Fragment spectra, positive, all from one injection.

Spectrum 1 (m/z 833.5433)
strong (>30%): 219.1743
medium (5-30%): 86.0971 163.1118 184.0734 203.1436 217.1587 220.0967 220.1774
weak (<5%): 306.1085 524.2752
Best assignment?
No annotation. tR 219 s.

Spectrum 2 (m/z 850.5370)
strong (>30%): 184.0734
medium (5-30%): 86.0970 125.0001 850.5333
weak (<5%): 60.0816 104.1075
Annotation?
Level 3: PC 42:12 | C50H76NO8P | [M+H]+. Only the total of carbons and double bonds is known. tR 220 s.
Fragment ions: 60.0816 = C3H10N+; 86.0970 = C5H12N+; 104.1075 = C5H14NO+; 125.0001 = C2H6O4P+; 850.5333 = C50H77NO8P+ precursor

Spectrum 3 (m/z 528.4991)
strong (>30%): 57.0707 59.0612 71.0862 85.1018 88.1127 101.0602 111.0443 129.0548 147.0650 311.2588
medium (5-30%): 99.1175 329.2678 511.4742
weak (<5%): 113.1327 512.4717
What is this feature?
Composition C32H66NO4+; not identified further. Likely class: Fatty Acyls. tR 223 s.
Fragment ions: 57.0707 = C4H9+; 71.0862 = C5H11+; 85.1018 = C6H13+; 99.1175 = C7H15+; 101.0602 = C5H9O2+; 111.0443 = C6H7O2+; 113.1327 = C8H17+; 129.0548 = C6H9O3+; 147.0650 = C6H11O4+; 329.2678 = C19H37O4+; 511.4742 = C32H63O4+; 512.4717 = C31H62NO4+

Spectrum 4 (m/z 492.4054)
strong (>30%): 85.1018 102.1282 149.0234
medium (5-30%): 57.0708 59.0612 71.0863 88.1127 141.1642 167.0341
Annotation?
Composition C30H54NO4+; not identified further. Likely class: Benzene and substituted derivatives. tR 225 s.
Fragment ions: 57.0708 = C4H9+; 71.0863 = C5H11+; 85.1018 = C6H13+; 141.1642 = C10H21+; 149.0234 = C8H5O3+; 167.0341 = C8H7O4+

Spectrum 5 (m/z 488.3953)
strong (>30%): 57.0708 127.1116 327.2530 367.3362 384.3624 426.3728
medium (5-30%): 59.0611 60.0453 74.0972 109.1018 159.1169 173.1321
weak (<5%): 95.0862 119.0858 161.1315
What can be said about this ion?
Composition C27H54NO6+; not identified further. Likely class: Glycerolipids. tR 226 s.
Fragment ions: 57.0708 = C4H9+; 95.0862 = C7H11+; 109.1018 = C8H13+; 119.0858 = C9H11+; 127.1116 = C8H15O+; 159.1169 = C12H15+; 173.1321 = C13H17+; 327.2530 = C19H35O4+

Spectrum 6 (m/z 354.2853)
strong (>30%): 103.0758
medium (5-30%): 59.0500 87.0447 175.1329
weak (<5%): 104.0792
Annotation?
Ion C17H40NO6+, likely [M+NH4]+ of C17H36O6; structure open. Likely class: Organooxygen compounds. tR 227 s.
Fragment ions: 59.0500 = C3H7O+; 87.0447 = C4H7O2+; 103.0758 = C5H11O2+; 175.1329 = C9H19O3+
Chance of each structure for C17H36O6 [M+NH4]+: CCCCOCCOCCOCOCCOCCOCCCC 42%; none of these 58%

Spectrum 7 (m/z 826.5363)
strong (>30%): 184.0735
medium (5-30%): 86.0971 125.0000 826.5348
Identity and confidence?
Level 3: PC 40:10 | C48H76NO8P | [M+H]+. tR 230 s.
Fragment ions: 86.0971 = C5H12N+; 125.0000 = C2H6O4P+; 826.5348 = C48H77NO8P+ precursor

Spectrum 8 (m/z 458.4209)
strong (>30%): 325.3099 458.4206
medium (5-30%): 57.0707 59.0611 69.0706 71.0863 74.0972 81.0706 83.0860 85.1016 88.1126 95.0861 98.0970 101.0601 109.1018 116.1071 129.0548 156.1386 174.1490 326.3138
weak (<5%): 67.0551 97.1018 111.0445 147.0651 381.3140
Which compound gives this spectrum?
Composition C27H56NO4+; not identified further. Likely class: Fatty Acyls. tR 231 s.
Fragment ions: 57.0707 = C4H9+; 67.0551 = C5H7+; 69.0706 = C5H9+; 71.0863 = C5H11+; 74.0972 = C4H12N+; 81.0706 = C6H9+; 83.0860 = C6H11+; 85.1016 = C6H13+; 88.1126 = C5H14N+; 95.0861 = C7H11+; 97.1018 = C7H13+; 98.0970 = C6H12N+; 101.0601 = C5H9O2+; 109.1018 = C8H13+; 111.0445 = C6H7O2+; 116.1071 = C6H14NO+; 129.0548 = C6H9O3+; 147.0651 = C6H11O4+; 156.1386 = C9H18NO+; 174.1490 = C9H20NO2+; 325.3099 = C21H41O2+; 458.4206 = C27H56NO4+ precursor

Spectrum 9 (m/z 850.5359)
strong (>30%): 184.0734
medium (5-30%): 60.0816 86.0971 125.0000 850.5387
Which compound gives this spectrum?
PC 42:12, C50H76NO8P, [M+H]+; phosphatidylcholine by its class-specific fragments. tR 233 s.
Fragment ions: 60.0816 = C3H10N+; 86.0971 = C5H12N+; 125.0000 = C2H6O4P+; 850.5387 = C50H77NO8P+ precursor

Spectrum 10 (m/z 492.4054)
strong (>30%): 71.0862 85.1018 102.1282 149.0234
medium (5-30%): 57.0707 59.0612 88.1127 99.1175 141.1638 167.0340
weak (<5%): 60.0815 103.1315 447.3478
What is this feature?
Composition C30H54NO4+; not identified further. Likely class: Benzene and substituted derivatives. tR 234 s.
Fragment ions: 57.0707 = C4H9+; 71.0862 = C5H11+; 85.1018 = C6H13+; 99.1175 = C7H15+; 141.1638 = C10H21+; 149.0234 = C8H5O3+; 167.0340 = C8H7O4+; 447.3478 = C28H47O4+

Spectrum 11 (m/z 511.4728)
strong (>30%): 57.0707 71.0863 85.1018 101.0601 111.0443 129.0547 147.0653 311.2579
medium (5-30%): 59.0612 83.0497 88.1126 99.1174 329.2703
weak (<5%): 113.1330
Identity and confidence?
Composition C32H63O4+; not identified further. Likely class: Fatty Acyls. tR 235 s.
Fragment ions: 57.0707 = C4H9+; 71.0863 = C5H11+; 83.0497 = C5H7O+; 85.1018 = C6H13+; 99.1174 = C7H15+; 101.0601 = C5H9O2+; 111.0443 = C6H7O2+; 113.1330 = C8H17+; 129.0547 = C6H9O3+; 147.0653 = C6H11O4+; 311.2579 = C19H35O3+; 329.2703 = C19H37O4+

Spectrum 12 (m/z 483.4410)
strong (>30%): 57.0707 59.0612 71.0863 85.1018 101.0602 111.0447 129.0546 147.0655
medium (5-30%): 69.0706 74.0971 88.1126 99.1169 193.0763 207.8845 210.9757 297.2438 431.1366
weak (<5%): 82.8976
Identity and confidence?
Ion C30H59O4+, likely [M+H]+ of C30H58O4; structure open. Likely class: Fatty Acyls. tR 235 s.
Fragment ions: 57.0707 = C4H9+; 69.0706 = C5H9+; 71.0863 = C5H11+; 85.1018 = C6H13+; 99.1169 = C7H15+; 101.0602 = C5H9O2+; 111.0447 = C6H7O2+; 129.0546 = C6H9O3+; 147.0655 = C6H11O4+; 297.2438 = C18H33O3+
Chance of each structure for C30H58O4 [M+H]+: bis(10-methylundecyl) hexanedioate, CC(C)CCCCCCCCCOC(=O)CCCCC(=O)OCCCCCCCCCC(C)C 24%; didodecyl hexanedioate, CCCCCCCCCCCCOC(=O)CCCCC(=O)OCCCCCCCCCCCC 9%; bis(2-ethyldecyl) hexanedioate, CCCCCCCCC(CC)COC(=O)CCCCC(=O)OCC(CC)CCCCCCCC 5%; bis(2-butyloctyl) hexanedioate, CCCCCCC(CCCC)COC(=O)CCCCC(=O)OCC(CCCC)CCCCCC 4%; none of these 58%

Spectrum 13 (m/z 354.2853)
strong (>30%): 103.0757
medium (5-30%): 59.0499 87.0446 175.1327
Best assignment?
Ion C17H40NO6+, likely [M+NH4]+ of C17H36O6; structure open. Likely class: Organooxygen compounds. tR 236 s.
Fragment ions: 59.0499 = C3H7O+; 87.0446 = C4H7O2+; 103.0757 = C5H11O2+; 175.1327 = C9H19O3+
Chance of each structure for C17H36O6 [M+NH4]+: CCCCOCCOCCOCOCCOCCOCCCC 42%; none of these 58%

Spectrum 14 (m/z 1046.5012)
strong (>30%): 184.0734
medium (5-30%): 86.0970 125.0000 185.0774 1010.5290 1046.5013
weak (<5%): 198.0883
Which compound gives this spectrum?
Unassigned. tR 237 s.

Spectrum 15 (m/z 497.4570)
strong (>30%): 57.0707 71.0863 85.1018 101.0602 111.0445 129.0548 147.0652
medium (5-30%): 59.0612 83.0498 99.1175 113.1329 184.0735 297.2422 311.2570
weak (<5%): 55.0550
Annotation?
Composition C31H61O4+; not identified further. Likely class: Fatty Acyls. tR 240 s.
Fragment ions: 55.0550 = C4H7+; 57.0707 = C4H9+; 71.0863 = C5H11+; 83.0498 = C5H7O+; 85.1018 = C6H13+; 99.1175 = C7H15+; 101.0602 = C5H9O2+; 111.0445 = C6H7O2+; 113.1329 = C8H17+; 129.0548 = C6H9O3+; 147.0652 = C6H11O4+; 297.2422 = C18H33O3+

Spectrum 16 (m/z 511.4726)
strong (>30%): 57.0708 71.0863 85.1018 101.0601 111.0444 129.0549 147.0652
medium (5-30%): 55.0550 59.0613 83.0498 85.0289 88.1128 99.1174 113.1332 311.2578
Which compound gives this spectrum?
Composition C32H63O4+; not identified further. Likely class: Fatty Acyls. tR 244 s.
Fragment ions: 55.0550 = C4H7+; 57.0708 = C4H9+; 71.0863 = C5H11+; 83.0498 = C5H7O+; 85.0289 = C4H5O2+; 85.1018 = C6H13+; 99.1174 = C7H15+; 101.0601 = C5H9O2+; 111.0444 = C6H7O2+; 113.1332 = C8H17+; 129.0549 = C6H9O3+; 147.0652 = C6H11O4+; 311.2578 = C19H35O3+

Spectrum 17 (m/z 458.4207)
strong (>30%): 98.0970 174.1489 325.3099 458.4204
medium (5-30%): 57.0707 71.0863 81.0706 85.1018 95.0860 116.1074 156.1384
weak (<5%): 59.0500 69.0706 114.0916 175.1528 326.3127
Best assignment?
Composition C27H56NO4+; not identified further. Likely class: Fatty Acyls. tR 244 s.
Fragment ions: 57.0707 = C4H9+; 59.0500 = C3H7O+; 69.0706 = C5H9+; 71.0863 = C5H11+; 81.0706 = C6H9+; 85.1018 = C6H13+; 95.0860 = C7H11+; 98.0970 = C6H12N+; 114.0916 = C6H12NO+; 116.1074 = C6H14NO+; 156.1384 = C9H18NO+; 174.1489 = C9H20NO2+; 325.3099 = C21H41O2+; 458.4204 = C27H56NO4+ precursor
Chance of each structure for C27H55NO4 [M+H]+: CCCCCCCCCCCCCCCCCC(=O)OC(C)CN(CC(C)O)CC(C)O (in silico) 12%; none of these 88%

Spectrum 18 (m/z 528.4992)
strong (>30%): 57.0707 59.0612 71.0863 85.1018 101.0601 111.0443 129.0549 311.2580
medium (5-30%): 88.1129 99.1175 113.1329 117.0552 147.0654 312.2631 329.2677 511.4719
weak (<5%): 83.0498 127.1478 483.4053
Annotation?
Composition C32H66NO4+; not identified further. Likely class: Fatty Acyls. tR 245 s.
Fragment ions: 57.0707 = C4H9+; 71.0863 = C5H11+; 83.0498 = C5H7O+; 85.1018 = C6H13+; 99.1175 = C7H15+; 101.0601 = C5H9O2+; 111.0443 = C6H7O2+; 113.1329 = C8H17+; 117.0552 = C5H9O3+; 127.1478 = C9H19+; 129.0549 = C6H9O3+; 147.0654 = C6H11O4+; 329.2677 = C19H37O4+; 511.4719 = C32H63O4+

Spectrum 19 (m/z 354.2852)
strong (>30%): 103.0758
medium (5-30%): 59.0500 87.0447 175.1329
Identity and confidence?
Ion C17H40NO6+, likely [M+NH4]+ of C17H36O6; structure open. Likely class: Organooxygen compounds. tR 245 s.
Fragment ions: 59.0500 = C3H7O+; 87.0447 = C4H7O2+; 103.0758 = C5H11O2+; 175.1329 = C9H19O3+
Chance of each structure for C17H36O6 [M+NH4]+: CCCCOCCOCCOCOCCOCCOCCCC 42%; none of these 58%

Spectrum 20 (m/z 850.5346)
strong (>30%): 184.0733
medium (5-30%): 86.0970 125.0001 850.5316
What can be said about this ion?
Level 3: PC 42:12 | C50H76NO8P | [M+H]+. tR 248 s.
Fragment ions: 86.0970 = C5H12N+; 125.0001 = C2H6O4P+; 850.5316 = C50H77NO8P+ precursor

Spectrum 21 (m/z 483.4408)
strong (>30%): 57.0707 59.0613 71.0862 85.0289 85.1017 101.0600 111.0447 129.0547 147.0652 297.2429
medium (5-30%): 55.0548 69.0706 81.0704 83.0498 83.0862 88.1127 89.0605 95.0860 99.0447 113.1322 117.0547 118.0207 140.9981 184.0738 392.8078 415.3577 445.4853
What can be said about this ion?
Ion C30H59O4+, likely [M+H]+ of C30H58O4; structure open. Likely class: Fatty Acyls. tR 248 s.
Fragment ions: 55.0548 = C4H7+; 57.0707 = C4H9+; 69.0706 = C5H9+; 71.0862 = C5H11+; 81.0704 = C6H9+; 83.0498 = C5H7O+; 83.0862 = C6H11+; 85.0289 = C4H5O2+; 85.1017 = C6H13+; 95.0860 = C7H11+; 99.0447 = C5H7O2+; 101.0600 = C5H9O2+; 111.0447 = C6H7O2+; 113.1322 = C8H17+; 117.0547 = C5H9O3+; 129.0547 = C6H9O3+; 147.0652 = C6H11O4+; 297.2429 = C18H33O3+
Chance of each structure for C30H58O4 [M+H]+: bis(10-methylundecyl) hexanedioate, CC(C)CCCCCCCCCOC(=O)CCCCC(=O)OCCCCCCCCCC(C)C 24%; didodecyl hexanedioate, CCCCCCCCCCCCOC(=O)CCCCC(=O)OCCCCCCCCCCCC 9%; bis(2-ethyldecyl) hexanedioate, CCCCCCCCC(CC)COC(=O)CCCCC(=O)OCC(CC)CCCCCCCC 5%; bis(2-butyloctyl) hexanedioate, CCCCCCC(CCCC)COC(=O)CCCCC(=O)OCC(CCCC)CCCCCC 4%; none of these 58%

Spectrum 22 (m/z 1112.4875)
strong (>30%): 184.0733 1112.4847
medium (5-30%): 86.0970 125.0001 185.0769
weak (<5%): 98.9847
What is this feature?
Unknown. tR 248 s.

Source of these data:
Species: Homo sapiens
Study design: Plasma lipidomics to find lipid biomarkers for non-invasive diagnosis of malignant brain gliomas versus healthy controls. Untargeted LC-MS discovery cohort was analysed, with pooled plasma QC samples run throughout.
Extract: chloroform/methanol (2:1)
Material: plasma
Study: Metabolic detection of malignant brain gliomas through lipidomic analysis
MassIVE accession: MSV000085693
